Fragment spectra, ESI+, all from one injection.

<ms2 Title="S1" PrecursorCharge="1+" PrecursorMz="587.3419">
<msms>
  <ion mz="70.0655" y="10000" label="C4H8N+"/>
  <ion mz="72.0812" y="5308" label="C4H10N+"/>
  <ion mz="84.0446" y="944" label="C4H6NO+"/>
  <ion mz="84.0810" y="1055" label="C5H10N+"/>
  <ion mz="86.0966" y="7280" label="C5H12N+"/>
  <ion mz="116.0708" y="1006" label="C5H10NO2+"/>
  <ion mz="129.1023" y="754" label="C6H13N2O+"/>
  <ion mz="157.0974" y="1389" label="C7H13N2O2+"/>
  <ion mz="157.1338" y="951" label="C8H17N2O+"/>
  <ion mz="169.1337" y="6387" label="C9H17N2O+"/>
  <ion mz="185.0924" y="1887" label="C8H13N2O3+"/>
  <ion mz="185.1283" y="1348" label="C9H17N2O2+"/>
  <ion mz="197.1286" y="4441" label="C10H17N2O2+"/>
  <ion mz="201.1234" y="969" label="C9H17N2O3+"/>
  <ion mz="215.1394" y="840" label="C10H19N2O3+"/>
  <ion mz="219.1336" y="664" label="C9H19N2O4+"/>
  <ion mz="245.1131" y="1471" label="C10H17N2O5+"/>
  <ion mz="266.1493" y="870" label="C13H20N3O3+"/>
  <ion mz="284.1599" y="859" label="C13H22N3O4+"/>
  <ion mz="298.1754" y="755" label="C14H24N3O4+"/>
  <ion mz="316.1868" y="4136" label="C14H26N3O5+"/>
  <ion mz="403.2193" y="1189" label="C17H31N4O7+"/>
</msms>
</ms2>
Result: Likely formula C26H46N6O9 ([M+H]+, ion C26H47N6O9+). Class: Polypeptides. (p = 0.91). tR 1.9 min.

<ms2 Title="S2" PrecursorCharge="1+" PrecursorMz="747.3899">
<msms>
  <ion mz="70.0655" y="7153" label="C4H8N+"/>
  <ion mz="72.0812" y="4812" label="C4H10N+"/>
  <ion mz="84.0446" y="4368" label="C4H6NO+"/>
  <ion mz="84.0811" y="1561" label="C5H10N+"/>
  <ion mz="86.0966" y="10000" label="C5H12N+"/>
  <ion mz="101.0711" y="8413" label="C4H9N2O+"/>
  <ion mz="102.0547" y="1198" label="C4H8NO2+"/>
  <ion mz="110.0712" y="1077" label="C5H8N3+"/>
  <ion mz="116.0707" y="1940" label="C5H10NO2+"/>
  <ion mz="147.0766" y="2544" label="C5H11N2O3+"/>
  <ion mz="159.1131" y="1348" label="C7H15N2O2+"/>
  <ion mz="183.1131" y="2063" label="C9H15N2O2+"/>
  <ion mz="187.1080" y="1661" label="C8H15N2O3+"/>
  <ion mz="200.1396" y="4514" label="C9H18N3O2+"/>
  <ion mz="201.1240" y="1702" label="C9H17N2O3+"/>
  <ion mz="203.1028" y="1533" label="C8H15N2O4+"/>
  <ion mz="211.1080" y="1340" label="C10H15N2O3+"/>
  <ion mz="215.1386" y="1213" label="C10H19N2O3+"/>
  <ion mz="228.1343" y="3062" label="C10H18N3O3+"/>
  <ion mz="242.1505" y="1593" label="C11H20N3O3+"/>
  <ion mz="247.1109" y="1076"/>
  <ion mz="356.1929" y="2642" label="C14H30NO9+"/>
</msms>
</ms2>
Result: Formula only (level 4): ion C30H59N4O17+; adduct uncertain. tR 2.0 min.

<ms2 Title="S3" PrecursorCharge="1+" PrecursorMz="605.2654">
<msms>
  <ion mz="70.0291" y="1111" label="C3H4NO+"/>
  <ion mz="70.0655" y="10000" label="C4H8N+"/>
  <ion mz="72.0811" y="2932" label="C4H10N+"/>
  <ion mz="84.0446" y="1549" label="C4H6NO+"/>
  <ion mz="84.0810" y="1323" label="C5H10N+"/>
  <ion mz="86.0966" y="5752" label="C5H12N+"/>
  <ion mz="87.0555" y="2137" label="C3H7N2O+"/>
  <ion mz="101.0710" y="1805" label="C4H9N2O+"/>
  <ion mz="102.0551" y="921" label="C4H8NO2+"/>
  <ion mz="116.0708" y="1276" label="C5H10NO2+"/>
  <ion mz="120.0809" y="1456"/>
  <ion mz="136.0759" y="1600" label="C8H10NO+"/>
  <ion mz="184.0719" y="1013" label="C7H10N3O3+"/>
  <ion mz="195.0403" y="811" label="C8H7N2O4+"/>
  <ion mz="197.1287" y="786" label="C10H17N2O2+"/>
  <ion mz="201.1236" y="1309" label="C9H17N2O3+"/>
  <ion mz="212.0669" y="2886"/>
  <ion mz="215.1392" y="2301" label="C10H19N2O3+"/>
  <ion mz="217.1178" y="959" label="C9H17N2O4+"/>
  <ion mz="229.0936" y="5503"/>
  <ion mz="263.1389" y="4028" label="C14H19N2O3+"/>
  <ion mz="343.1326" y="2047"/>
</msms>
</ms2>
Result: Likely formula C26H36N8O9 ([M+H]+, ion C26H37N8O9+). Class: Polypeptides. (p = 0.91). tR 2.1 min.
Chance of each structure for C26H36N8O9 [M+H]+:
NC(=O)CC(N)C(=O)NC(CC(N)=O)C(=O)NC(CC(N)=O)C(=O)N1CCCC1C(=O)NC(Cc1ccccc1)C(=O)O (in silico), p=22%
other, p=78%

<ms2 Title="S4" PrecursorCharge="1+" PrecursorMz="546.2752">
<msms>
  <ion mz="70.0655" y="550" label="C4H8N+"/>
  <ion mz="72.0811" y="481" label="C4H10N+"/>
  <ion mz="84.0446" y="569" label="C4H6NO+"/>
  <ion mz="86.0966" y="10000" label="C5H12N+"/>
  <ion mz="87.0998" y="441"/>
  <ion mz="88.0394" y="2542" label="C3H6NO2+"/>
  <ion mz="102.0550" y="698" label="C4H8NO2+"/>
  <ion mz="132.1020" y="851" label="C6H14NO2+"/>
  <ion mz="141.0658" y="297"/>
  <ion mz="143.1180" y="944" label="C7H15N2O+"/>
  <ion mz="159.0917" y="470" label="C10H11N2+"/>
  <ion mz="169.0609" y="1066" label="C7H9N2O3+"/>
  <ion mz="171.1129" y="487" label="C8H15N2O2+"/>
  <ion mz="183.1130" y="348"/>
  <ion mz="201.1233" y="1183" label="C9H17N2O3+"/>
  <ion mz="229.1184" y="406" label="C10H17N2O4+"/>
  <ion mz="245.1861" y="637" label="C12H25N2O3+"/>
  <ion mz="284.0865" y="1877" label="C11H14N3O6+"/>
  <ion mz="302.0977" y="1873" label="C11H16N3O7+"/>
  <ion mz="369.1771" y="591"/>
  <ion mz="387.1877" y="567" label="C16H27N4O7+"/>
  <ion mz="415.1819" y="348"/>
</msms>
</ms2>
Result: Likely formula C23H39N5O10 ([M+H]+, ion C23H40N5O10+). (p = 0.99). tR 2.3 min.

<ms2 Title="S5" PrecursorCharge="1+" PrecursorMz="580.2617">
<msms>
  <ion mz="70.0655" y="3267" label="C4H8N+"/>
  <ion mz="72.0811" y="1152" label="C4H10N+"/>
  <ion mz="84.0446" y="783" label="C4H6NO+"/>
  <ion mz="86.0966" y="4268" label="C5H12N+"/>
  <ion mz="102.0551" y="1458" label="C4H8NO2+"/>
  <ion mz="120.0809" y="10000"/>
  <ion mz="121.0843" y="660"/>
  <ion mz="132.1020" y="1282" label="C6H14NO2+"/>
  <ion mz="136.0757" y="785" label="C8H10NO+"/>
  <ion mz="141.0659" y="977" label="C6H9N2O2+"/>
  <ion mz="143.1180" y="781" label="C7H15N2O+"/>
  <ion mz="159.0768" y="1466" label="C6H11N2O3+"/>
  <ion mz="187.0715" y="3054" label="C7H11N2O4+"/>
  <ion mz="197.1285" y="575" label="C10H17N2O2+"/>
  <ion mz="217.0979" y="1225" label="C12H13N2O2+"/>
  <ion mz="235.1079" y="1456" label="C12H15N2O3+"/>
  <ion mz="243.1339" y="1111" label="C11H19N2O4+"/>
  <ion mz="263.1026" y="2482" label="C13H15N2O4+"/>
  <ion mz="302.0974" y="704"/>
  <ion mz="320.1240" y="1207" label="C15H18N3O5+"/>
  <ion mz="338.2051" y="813"/>
  <ion mz="449.1660" y="671" label="C20H25N4O8+"/>
</msms>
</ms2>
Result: Likely formula C26H37N5O10 ([M+H]+, ion C26H38N5O10+). Class: Polypeptides. (p = 0.97). tR 2.3 min.

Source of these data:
Sample origin: Mus musculus
MS platform: Q Exactive
Method: C18 UHPLC, Q Exactive, positive mode
Strain: C57BL/6N
Material: feces
Project: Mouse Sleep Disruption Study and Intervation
